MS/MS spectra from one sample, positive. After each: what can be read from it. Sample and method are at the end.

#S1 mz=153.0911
- DOMINANT, > 50 %: 153.0911 [C9H13O2+ precursor]
- INTERMEDIATE, 10–50 %: 107.0860 [C8H11+ (loss of CH2O2)]	135.0806 [C9H11O+ (loss of H2O)]	125.0964 [C8H13O+ (loss of CO)]
- MINOR, ≤ 10 %: 111.0809 [C7H11O+ (loss of C2H2O)]	91.0548 [C7H7+ (loss of C2H6O2)]	79.0549 [C6H7+ (loss of C3H6O2)]	81.0706 [C6H9+ (loss of C3H4O2)]	109.0652 [C7H9O+ (loss of C2H4O)]	105.0703 [C8H9+ (loss of CH4O2)]	83.0499 [C5H7O+ (loss of C4H6O)]	109.1016 [C8H13+ (loss of CO2)]	97.0653 [C6H9O+ (loss of C3H4O)]	93.0704 [C7H9+ (loss of C2H4O2)]
Identity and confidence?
Composition C9H13O2+; not identified further. Estimated probability 1.00. RT 8.3 min.

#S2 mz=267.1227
- DOMINANT, > 50 %: 249.1123 [C14H17O4+ (loss of H2O)]
- INTERMEDIATE, 10–50 %: 267.1226 [C14H19O5+ precursor]	221.1172 [C13H17O3+ (loss of CH2O2)]	193.0497 [C10H9O4+ (loss of C4H10O)]	165.0548 [C9H9O3+]	231.1017 [C14H15O3+ (loss of 2 H2O)]	203.1068 [C13H15O2+ (loss of CH2O2 + H2O)]
- MINOR, ≤ 10 %: 161.0962 [C11H13O+]	189.0911 [C12H13O2+ (loss of C2H6O3)]	207.1015 [C12H15O3+ (loss of C2H4O2)]	137.0598 [C8H9O2+]	175.1118	133.1013	211.0602
What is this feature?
C14H19O5+; most likely C14H18O5 as [M+H]+. No structure assigned. Estimated probability 0.91. RT 5.9 min.

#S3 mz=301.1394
- DOMINANT, > 50 %: 301.1393 [C13H21N2O6+ precursor]
- INTERMEDIATE, 10–50 %: 199.1079 [C9H15N2O3+]	243.0977 [C10H15N2O5+ (loss of C3H6O)]	286.1162 [C12H18N2O6+•]	242.1266 [C11H18N2O4+•]
- MINOR, ≤ 10 %: 83.0495 [C5H7O+]	283.1312	283.1667	111.0447 [C6H7O2+]	191.0695	173.0958	171.0888	219.0653 [C12H11O4+ (loss of CH10N2O2)]	209.0946
What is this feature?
Tentative composition C13H21N2O6+. Estimated probability 0.73. RT 0.8 min.

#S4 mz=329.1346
- DOMINANT, > 50 %: 329.1361 [C14H21N2O7+ precursor]
- INTERMEDIATE, 10–50 %: 150.0791 [C8H10N2O+•]	312.1075	311.1256 [C14H19N2O6+ (loss of H2O)]
- MINOR, ≤ 10 %: 209.0935 [C10H13N2O3+]	294.0992 [C14H16NO6+ (loss of H2O + NH3)]	270.1223 [C12H18N2O5+•]	283.1299 [C13H19N2O5+ (loss of CH2O2)]	314.1121 [C13H18N2O7+•]	266.1026 [C13H16NO5+ (loss of CH5NO2)]	95.0497 [C6H7O+]	116.0711 [C5H10NO2+]	163.0874 [C9H11N2O+]	311.0896
Which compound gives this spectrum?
Composition C14H21N2O7+; not identified further. Estimated probability 0.91. RT 1.2 min.

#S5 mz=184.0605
- DOMINANT, > 50 %: 170.0449 [C7H8NO4+ (loss of CH2)]	142.0500 [C6H8NO3+ (loss of C2H2O)]
- INTERMEDIATE, 10–50 %: 184.0605 [C8H10NO4+ precursor]	106.0293 [C6H4NO+ (loss of C2H6O3)]
- MINOR, ≤ 10 %: 124.0760	124.0396 [C6H6NO2+ (loss of C2H4O2)]	166.0862	166.0498 [C8H8NO3+ (loss of H2O)]	138.0914	142.0865	110.0605	78.0345	152.0708	125.0600
Annotation?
C8H10NO4+; most likely C8H9NO4 as [M+H]+. No structure assigned. Estimated probability 0.98. RT 1.9 min.
Structure candidates for C8H9NO4 [M+H]+, most likely first: methyl 5-(dihydroxymethyl)pyridine-2-carboxylate, COC(=O)c1ccc(C(O)O)cn1, p=0.16; not listed, p=0.84

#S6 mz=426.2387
- DOMINANT, > 50 %: 408.2308 [C24H30N3O3+ (loss of H2O)]
- INTERMEDIATE, 10–50 %: 391.1744	345.1700 [C18H23N3O4+•]	373.1647	363.1803	409.1877	426.2439 [C24H32N3O4+ precursor]	327.1596 [C20H23O4+ (loss of C4H9N3)]
- MINOR, ≤ 10 %: 317.1754 [C19H25O4+]	299.1649 [C19H23O3+]	303.1598 [C18H23O4+]	331.1545	119.0859 [C9H11+]	355.1545
Which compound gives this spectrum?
Level 4: C24H31N3O4 | [M+H]+. RT 6.7 min.

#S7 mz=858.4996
- DOMINANT, > 50 %: 195.1015 [C11H15O3+]	213.1117	133.1015
- INTERMEDIATE, 10–50 %: 149.0963 [C10H13O+]	139.0755 [C8H11O2+]	121.0654 [C8H9O+]	177.0915 [C11H13O2+]	95.0860 [C7H11+]	85.0654 [C5H9O+]	167.1069 [C10H15O2+]	805.4502	105.0705 [C8H9+]	165.0912 [C10H13O2+]	93.0704 [C7H9+]
Best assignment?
C47H72NO13+; most likely C47H68O13 as [M+NH4]+. No structure assigned. Estimated probability 0.99. RT 10.9 min.

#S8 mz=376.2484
- DOMINANT, > 50 %: 376.2487 [C22H34NO4+ precursor]
- INTERMEDIATE, 10–50 %: 164.1072 [C10H14NO+]	182.1178 [C10H16NO2+]
- MINOR, ≤ 10 %: 136.1122 [C9H14N+]	81.0705	79.0549	195.0847	323.1493	107.0861	194.0813	93.0703
What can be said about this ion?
Composition C22H34NO4+; not identified further. Estimated probability 0.99. RT 5.3 min.

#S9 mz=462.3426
- DOMINANT, > 50 %: 104.1075 [C5H14NO+]	462.3430 [C24H48NO7+ precursor]
- INTERMEDIATE, 10–50 %: 132.1022 [C6H14NO2+]
- MINOR, ≤ 10 %: 178.1076 [C7H16NO4+]	86.0971 [C5H12N+]
Annotation?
Composition C24H48NO7+; not identified further. Estimated probability 0.90. RT 9.8 min.

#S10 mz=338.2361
- DOMINANT, > 50 %: 320.2261 [C16H34NO3S+ (loss of H2O)]	124.0067 [C2H6NO3S+]
- INTERMEDIATE, 10–50 %: 303.1953	95.0860 [C7H11+]	321.1699	285.1851	338.2357 [C16H36NO4S+ precursor]	81.0706 [C6H9+]	109.1015 [C8H13+]	321.2064	275.2002	303.1593	107.0861 [C8H11+]	123.1173 [C9H15+]
Identity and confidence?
C16H36NO4S+; most likely C16H35NO4S as [M+H]+. No structure assigned. Estimated probability 0.96. RT 9.5 min.
Structure candidates for C16H35NO4S [M+H]+, most likely first: CCCCCCCCCCCCCC(O)C(N)CS(=O)(=O)O (in silico), p=0.12; not listed, p=0.88

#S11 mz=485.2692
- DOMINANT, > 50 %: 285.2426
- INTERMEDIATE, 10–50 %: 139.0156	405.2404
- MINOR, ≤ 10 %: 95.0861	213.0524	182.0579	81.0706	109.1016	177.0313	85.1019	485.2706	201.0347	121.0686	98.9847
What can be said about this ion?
No annotation. RT 9.7 min.

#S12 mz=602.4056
- DOMINANT, > 50 %: 602.4065 [C35H56NO7+ precursor]	100.0763 [C5H10NO+]
- INTERMEDIATE, 10–50 %: 118.0866 [C5H12NO2+]	95.0862 [C7H11+]	81.0705 [C6H9+]
- MINOR, ≤ 10 %: 93.0705 [C7H9+]	184.0733 [C9H12O4+•]	104.1075 [C5H14NO+]	109.1015 [C8H13+]	107.0859 [C8H11+]	123.0443 [C7H7O2+]	119.0858 [C9H11+]	105.0703 [C8H9+]	121.1013 [C9H13+]
What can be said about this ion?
Tentative composition C35H56NO7+. Estimated probability 0.79. RT 9.3 min.

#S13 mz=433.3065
- DOMINANT, > 50 %: 433.3070 [C25H41N2O4+ precursor]
- INTERMEDIATE, 10–50 %: 415.2959 [C25H39N2O3+ (loss of H2O)]	170.1177 [C9H16NO2+]
- MINOR, ≤ 10 %: 150.1279 [C10H16N+]	110.0969 [C7H12N+]	107.0860 [C8H11+]	156.1022 [C8H14NO2+]	203.1433 [C14H19O+]	105.0705 [C8H9+]	196.1333 [C11H18NO2+]	161.1327 [C12H17+]	93.0705 [C7H9+]	124.1124 [C8H14N+]	95.0861 [C7H11+]
Identity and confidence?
Composition C25H41N2O4+; not identified further. Estimated probability 0.99. RT 6.6 min.

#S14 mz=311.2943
- DOMINANT, > 50 %: 311.2948 [C20H39O2+ precursor]
- INTERMEDIATE, 10–50 %: 95.0860 [C7H11+]	81.0705 [C6H9+]	209.1167	109.1017 [C8H13+]	237.1130	135.1173 [C10H15+]	83.0862 [C6H11+]	97.1016 [C7H13+]	107.0862 [C8H11+]	123.1168 [C9H15+]	85.0652 [C5H9O+]	93.0703 [C7H9+]	121.1017 [C9H13+]
Which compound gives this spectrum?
Composition C20H39O2+; not identified further. Estimated probability 0.94. RT 11.2 min.

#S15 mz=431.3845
- DOMINANT, > 50 %: 395.3637 [C24H47N2O2+ (loss of 2 H2O)]	413.3739
- INTERMEDIATE, 10–50 %: 431.3838 [C24H51N2O4+ precursor]	324.3267 [C21H42NO+]	81.0706 [C6H9+]	95.0862 [C7H11+]	109.1015 [C8H13+]	377.3535 [C24H45N2O+ (loss of 3 H2O)]
- MINOR, ≤ 10 %: 107.0861 [C8H11+]	95.0494 [C6H7O+]	119.0855 [C9H11+]	306.3158 [C21H40N+]	145.1015	93.0704 [C7H9+]
What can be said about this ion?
C24H51N2O4+; most likely C24H50N2O4 as [M+H]+. No structure assigned. Estimated probability 0.95. RT 6.8 min.

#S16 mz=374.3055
- DOMINANT, > 50 %: 107.0860 [C8H11+]	339.2168
- INTERMEDIATE, 10–50 %: 321.2067	163.1484 [C12H19+]	339.2682	81.0706 [C6H9+]	145.1013	95.0861 [C7H11+]	93.0705 [C7H9+]	105.0704 [C8H9+]	91.0548 [C7H7+]	79.0549 [C6H7+]	131.0857 [C10H11+]	293.2109
Best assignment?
Composition C24H40NO2+; not identified further. Estimated probability 1.00. RT 8.7 min.

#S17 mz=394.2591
- DOMINANT, > 50 %: 131.0858 [C10H11+]	117.0703 [C9H9+]	93.0705 [C7H9+]	79.0549 [C6H7+]	81.0706 [C6H9+]	107.0860 [C8H11+]	105.0704 [C8H9+]	91.0547 [C7H7+]	95.0861 [C7H11+]	133.1014	145.1014	119.0860 [C9H11+]	95.0499 [C6H7O+]	143.0859 [C11H11+]
Annotation?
C22H36NO5+; most likely C22H32O5 as [M+NH4]+. No structure assigned. Estimated probability 0.94. RT 9.4 min.

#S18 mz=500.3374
- DOMINANT, > 50 %: 500.3398 [C30H46NO5+ precursor]
- INTERMEDIATE, 10–50 %: 482.3286 [C30H44NO4+ (loss of H2O)]	464.3166 [C30H42NO3+ (loss of 2 H2O)]	95.0497 [C6H7O+]
- MINOR, ≤ 10 %: 109.0651 [C7H9O+]	107.0863 [C8H11+]	91.0549 [C7H7+]	95.0862 [C7H11+]	105.0706 [C8H9+]	81.0706 [C6H9+]	145.1016	121.0654 [C8H9O+]	147.0807 [C10H11O+]	119.0860 [C9H11+]
Identity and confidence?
Composition C30H46NO5+; not identified further. Estimated probability 1.00. RT 7.5 min.

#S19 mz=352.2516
- DOMINANT, > 50 %: 334.2415 [C17H36NO3S+ (loss of H2O)]	124.0066 [C2H6NO3S+]
- INTERMEDIATE, 10–50 %: 95.0862 [C7H11+]	352.2522 [C17H38NO4S+ precursor]	81.0706 [C6H9+]	252.2688 [C17H34N+ (loss of H4O4S)]	109.1017 [C8H13+]	105.9963 [C2H4NO2S+]
- MINOR, ≤ 10 %: 123.1171 [C9H15+]	83.0863 [C6H11+]	317.2119	97.1017 [C7H13+]	335.2232	131.0856
Which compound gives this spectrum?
C17H38NO4S+; most likely C17H37NO4S as [M+H]+. No structure assigned. Estimated probability 0.97. RT 9.8 min.
Structure candidates for C17H37NO4S [M+H]+, most likely first: Capnine, CC(C)CCCCCCCCCCCC(O)C(N)CS(=O)(=O)O, p=0.30; CCCCCCCCCCCCCCC(O)C(N)CS(=O)(=O)O (in silico), p=0.08; not listed, p=0.62

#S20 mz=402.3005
- DOMINANT, > 50 %: 402.3007 [C25H40NO3+ precursor]
- INTERMEDIATE, 10–50 %: 366.2796 [C25H36NO+ (loss of 2 H2O)]
- MINOR, ≤ 10 %: 112.1127 [C7H14N+]	107.0861 [C8H11+]	308.2597 [C19H34NO2+ (loss of C6H6O)]	133.1014	119.0859 [C9H11+]	145.1014	105.0703 [C8H9+]	385.1992	138.1281 [C9H16N+]	93.0704 [C7H9+]	85.0654 [C5H9O+]	79.0548 [C6H7+]
Best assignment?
Composition C25H40NO3+; not identified further. Estimated probability 0.99. RT 8.9 min.

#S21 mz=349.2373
- DOMINANT, > 50 %: 215.1797	257.1903 [C18H25O+ (loss of C3H8O3)]	239.1798	145.1014	229.1953	159.1171 [C12H15+]
- INTERMEDIATE, 10–50 %: 133.1015	119.0858 [C9H11+]	131.0859 [C10H11+]	173.1328 [C13H17+]	95.0862 [C7H11+]	349.2383 [C21H33O4+ precursor]	105.0704 [C8H9+]	81.0706 [C6H9+]
What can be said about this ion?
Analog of 7-hydroxy-10-(hydroxymethyl)-4,8,11,15-tetramethylbicyclo[11.2.0]pentadeca-4,8,14-trien-6-one (CC1=CC(=O)C(O)C(C)=CC(CO)C(C)CC2C=C(C)C2CC1); mass difference +30.0106, +CH2O. 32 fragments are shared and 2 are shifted. That gives C21H32O4 ([M+H]+). The scaffold is a hypothesis. RT 9.8 min.

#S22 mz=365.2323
- DOMINANT, > 50 %: 137.0963 [C9H13O+]	95.0863 [C7H11+]
- INTERMEDIATE, 10–50 %: 107.0860 [C8H11+]	93.0705 [C7H9+]	131.0859 [C10H11+]	119.0857 [C9H11+]	97.0653 [C6H9O+]	233.1531	115.0758 [C6H11O2+]	251.1632	135.0809 [C9H11O+]	81.0705 [C6H9+]	173.1328 [C13H17+]	133.1013
Best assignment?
C21H33O5+; most likely C21H32O5 as [M+H]+. No structure assigned. Estimated probability 0.91. RT 10.5 min.

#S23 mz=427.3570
- DOMINANT, > 50 %: 395.3313 [C28H43O+ (loss of CH4O)]
- INTERMEDIATE, 10–50 %: 301.2166 [C20H29O2+]	271.2058 [C19H27O+]	83.0862 [C6H11+]	251.1795	107.0860 [C8H11+]	269.1906 [C19H25O+]	325.2527	311.2376 [C22H31O+]	145.1013	213.1642 [C16H21+]	159.1174 [C12H15+]	81.0707 [C6H9+]	95.0861 [C7H11+]
Identity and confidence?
Composition C29H47O2+; not identified further. Estimated probability 1.00. RT 12.5 min.

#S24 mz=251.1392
- DOMINANT, > 50 %: 251.1390 [C13H19N2O3+ precursor]
- INTERMEDIATE, 10–50 %: 180.1021 [C10H14NO2+ (loss of C3H5NO)]
- MINOR, ≤ 10 %: 162.0914 [C10H12NO+ (loss of C3H7NO2)]	233.0939	179.1181 [C10H15N2O+ (loss of C3H4O2)]	233.1301 [C13H17N2O2+ (loss of H2O)]	121.0887 [C8H11N+•]	205.0991	191.1179 [C11H15N2O+ (loss of C2H4O2)]	120.0809 [C8H10N+]	134.0964 [C9H12N+]	234.0759	176.1073 [C11H14NO+ (loss of C2H5NO2)]	107.0857 [C8H11+]
Identity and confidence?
Composition C13H19N2O3+; not identified further. Estimated probability 0.99. RT 0.9 min.

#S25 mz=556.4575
- DOMINANT, > 50 %: 76.0401 [C2H6NO2+]	298.2379
- INTERMEDIATE, 10–50 %: 316.2486 [C17H34NO4+]	149.1327 [C11H17+]	109.1017 [C8H13+]	135.1170 [C10H15+]	83.0863 [C6H11+]	205.1954 [C15H25+]	121.1017 [C9H13+]	223.2057 [C15H27O+]
- MINOR, ≤ 10 %: 95.0861 [C7H11+]	123.1170 [C9H15+]	81.0705 [C6H9+]	97.1016 [C7H13+]
Which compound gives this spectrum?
C32H62NO6+; most likely C32H61NO6 as [M+H]+. No structure assigned. Estimated probability 0.98. RT 12.4 min.
Structure candidates for C32H61NO6 [M+H]+, most likely first: CC(C)CCCCCCCCCC(O)CC(=O)OC(CCCCCCCCCC(C)C)CC(=O)NCC(=O)O (in silico), p=0.14; not listed, p=0.86

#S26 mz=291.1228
- DOMINANT, > 50 %: 235.0603 [C12H11O5+ (loss of C4H8)]	291.1231 [C16H19O5+ precursor]	273.1124 [C16H17O4+ (loss of H2O)]
- INTERMEDIATE, 10–50 %: 189.0548 [C11H9O3+]	207.0654 [C11H11O4+ (loss of C5H8O)]	217.0500 [C12H9O4+ (loss of C4H10O)]	227.1071 [C15H15O2+ (loss of CH2O2 + H2O)]	161.0599 [C10H9O2+]	157.0133 [C6H5O5+]	199.1121 [C14H15O+ (loss of C2H4O4)]	255.1015	231.1014	273.1825	205.0499 [C11H9O4+ (loss of C5H10O)]
What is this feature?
Composition C16H19O5+; not identified further. Estimated probability 0.99. RT 6.7 min.

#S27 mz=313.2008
- DOMINANT, > 50 %: 137.0599 [C8H9O2+]	277.1795
- INTERMEDIATE, 10–50 %: 295.1924 [C17H27O4+ (loss of H2O)]	111.0444 [C6H7O2+]	231.1744 [C16H23O+ (loss of CH6O4)]	249.1848	81.0706 [C6H9+]	203.1797 [C15H23+]
- MINOR, ≤ 10 %: 147.1170 [C11H15+]	161.0963 [C11H13O+]	175.1120	121.1014 [C9H13+]	109.0651 [C7H9O+]	133.1016
Identity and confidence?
C17H29O5+; most likely C17H28O5 as [M+H]+. No structure assigned. Estimated probability 0.94. RT 8.9 min.
Structure candidates for C17H28O5 [M+H]+, most likely first: 11-(2-hydroxy-3,4-dimethyl-5-oxofuran-2-yl)undecanoic acid, CC1=C(C)C(O)(CCCCCCCCCCC(=O)O)OC1=O, p=0.46; not listed, p=0.54

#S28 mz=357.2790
- DOMINANT, > 50 %: 107.0860 [C8H11+]	339.2681
- INTERMEDIATE, 10–50 %: 145.1013	131.0858 [C10H11+]	93.0705 [C7H9+]	81.0706 [C6H9+]	105.0704 [C8H9+]	119.0858 [C9H11+]	91.0548 [C7H7+]	133.1013	95.0861 [C7H11+]	157.1014 [C12H13+]	79.0549 [C6H7+]	121.1015 [C9H13+]
Best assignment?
Composition C24H37O2+; not identified further. Estimated probability 1.00. RT 8.8 min.

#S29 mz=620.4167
- DOMINANT, > 50 %: 100.0763 [C5H10NO+]	602.4060 [C35H56NO7+ (loss of H2O)]	118.0867 [C5H12NO2+]
- INTERMEDIATE, 10–50 %: 123.0444 [C7H7O2+]	184.0732 [C9H12O4+•]	104.1074 [C5H14NO+]	107.0861 [C8H11+]	93.0704 [C7H9+]	81.0705 [C6H9+]	95.0861 [C7H11+]	133.1016	109.1018 [C8H13+]	620.4141 [C35H58NO8+ precursor]	119.0860 [C9H11+]
Annotation?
Composition C35H58NO8+; not identified further. Estimated probability 0.94. RT 7.7 min.

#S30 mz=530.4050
- DOMINANT, > 50 %: 530.4043 [C29H56NO7+ precursor]	104.1075 [C5H14NO+]
- INTERMEDIATE, 10–50 %: 132.1021 [C6H14NO2+]
- MINOR, ≤ 10 %: 159.1169 [C12H15+]	84.0450 [C4H6NO+]	86.0970	95.0861	83.0862	145.1013	97.1019	236.1495	81.0704	102.0552	85.0290
Annotation?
Composition C29H56NO7+; not identified further. Estimated probability 0.99. RT 10.8 min.
Structure candidates for C29H55NO7 [M+H]+, most likely first: CCCCCCCCCC=CCCCCCCCC(=O)OCC(O)COC(OCC[N+](C)(C)C)C(=O)[O-], p=0.25; not listed, p=0.75

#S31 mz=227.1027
- DOMINANT, > 50 %: 209.0926 [C10H13N2O3+ (loss of H2O)]
- INTERMEDIATE, 10–50 %: 227.1042 [C10H15N2O4+ precursor]	163.0868 [C9H11N2O+ (loss of CH2O2 + H2O)]	151.0868 [C8H11N2O+ (loss of C2H4O3)]	150.0789 [C8H10N2O+•]	197.0923 [C9H13N2O3+ (loss of CH2O)]	181.0978 [C9H13N2O2+ (loss of CH2O2)]	194.0693 [C9H10N2O3+•]
- MINOR, ≤ 10 %: 149.0710 [C8H9N2O+ (loss of C2H6O3)]	209.1272	109.0647 [C7H9O+]	124.0755 [C7H10NO+]	121.0647 [C8H9O+]	182.0806
Annotation?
C10H15N2O4+; most likely C10H14N2O4 as [M+H]+. No structure assigned. Estimated probability 0.95. RT 1.1 min.

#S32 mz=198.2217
- DOMINANT, > 50 %: 198.2218 [C13H28N+ precursor]
- INTERMEDIATE, 10–50 %: 83.0861 [C6H11+]
- MINOR, ≤ 10 %: 97.1018 [C7H13+]	124.0760	91.0547	81.0704 [C6H9+]	180.1109	138.0549	77.9890
Which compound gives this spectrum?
Composition C13H28N+; not identified further. Estimated probability 1.00. RT 8.5 min.

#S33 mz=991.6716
- DOMINANT, > 50 %: 184.0736 [C5H15NO4P+]	104.1075 [C5H14NO+]	496.3403
- INTERMEDIATE, 10–50 %: 86.0971 [C5H12N+]	478.3296 [C24H49NO6P+]
- MINOR, ≤ 10 %: 125.0002 [C2H6O4P+]	313.2744
What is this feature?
Composition C48H101N2O14P2+; not identified further. Class: Glycerophospholipids. Estimated probability 0.98. RT 10.3 min.

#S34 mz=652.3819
- DOMINANT, > 50 %: 184.0735 [C5H15NO4P+]
- INTERMEDIATE, 10–50 %: 86.0970 [C5H12N+]	652.3824 [C31H59NO11P+ precursor]
- MINOR, ≤ 10 %: 125.0001 [C2H6O4P+]	104.1075
What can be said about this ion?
Tentative composition C31H59NO11P+. RT 10.3 min.

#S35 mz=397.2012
- DOMINANT, > 50 %: 397.2039 [C24H29O5+ precursor]
- INTERMEDIATE, 10–50 %: 135.0809 [C9H11O+]	93.0705 [C7H9+]	95.0498 [C6H7O+]	105.0702 [C8H9+]	95.0864 [C7H11+]	149.0968 [C10H13O+]	133.1018	119.0862 [C9H11+]	107.0860 [C8H11+]	109.0655 [C7H9O+]	145.0655 [C10H9O+]	121.1017 [C9H13+]	379.1911 [C24H27O4+ (loss of H2O)]
What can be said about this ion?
Composition C24H29O5+; not identified further. Estimated probability 0.98. RT 8.7 min.

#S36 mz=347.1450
- DOMINANT, > 50 %: 347.1458 [C14H23N2O8+ precursor]
- INTERMEDIATE, 10–50 %: 303.1189 [C12H19N2O7+ (loss of C2H4O)]
- MINOR, ≤ 10 %: 186.1002	200.1159	227.1030 [C10H15N2O4+]	288.1320 [C12H20N2O6+•]	209.0922 [C10H13N2O3+]	244.1415	197.0926 [C9H13N2O3+]	329.1504	244.1054	314.1107	230.0895	182.0814 [C9H12NO3+]
Identity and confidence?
C14H22N2O8, [M+H]+: Porphyra-334 or an isomer (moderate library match). COC1=C(NC(C(=O)O)C(C)O)CC(O)(CO)CC1=NCC(=O)O. RT 0.7 min.

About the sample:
Source given for the study: environmental samples
Instrument: Q Exactive
Preparation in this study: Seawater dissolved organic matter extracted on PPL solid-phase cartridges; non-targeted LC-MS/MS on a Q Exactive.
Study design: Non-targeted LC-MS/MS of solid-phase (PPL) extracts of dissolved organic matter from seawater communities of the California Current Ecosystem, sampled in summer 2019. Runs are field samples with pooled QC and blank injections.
Sample: setting: California Current Ecosystem, summer 2019; extract: PPL solid-phase extraction; material: seawater dissolved organic matter, PPL extract
Data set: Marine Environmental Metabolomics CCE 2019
